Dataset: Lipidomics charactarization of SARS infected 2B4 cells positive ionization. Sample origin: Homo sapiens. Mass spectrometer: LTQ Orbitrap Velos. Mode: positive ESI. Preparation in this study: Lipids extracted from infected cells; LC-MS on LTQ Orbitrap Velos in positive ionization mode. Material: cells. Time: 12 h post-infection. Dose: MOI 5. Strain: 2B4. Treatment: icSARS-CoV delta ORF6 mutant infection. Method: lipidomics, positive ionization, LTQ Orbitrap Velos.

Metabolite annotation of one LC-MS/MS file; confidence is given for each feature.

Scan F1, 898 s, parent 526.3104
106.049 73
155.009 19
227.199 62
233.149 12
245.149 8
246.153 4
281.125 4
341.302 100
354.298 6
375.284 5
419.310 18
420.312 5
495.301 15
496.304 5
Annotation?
Fragments: 341.302 C21H41O3+, 155.009 C3H8O5P+, 106.049 C3H8NO3+. Level 3: C24H48NO9P | [M+H]+ | LPS 18:0 or isomer. Class: lysophosphatidylserine.

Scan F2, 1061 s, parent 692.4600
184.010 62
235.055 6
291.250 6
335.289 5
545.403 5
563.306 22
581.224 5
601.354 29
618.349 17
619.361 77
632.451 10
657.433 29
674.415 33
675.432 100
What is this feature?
Ion C36H67N3NaO6S+; neutral C36H67N3O6S, RDBE 5; structure open.

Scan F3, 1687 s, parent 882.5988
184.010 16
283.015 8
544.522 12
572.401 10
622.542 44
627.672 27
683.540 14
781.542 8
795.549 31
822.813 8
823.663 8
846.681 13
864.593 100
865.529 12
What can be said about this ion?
The ion is C45H89NO13P+. Likely class: Glycerophospholipids. This ion alone may not settle the call. Estimated probability 0.90.
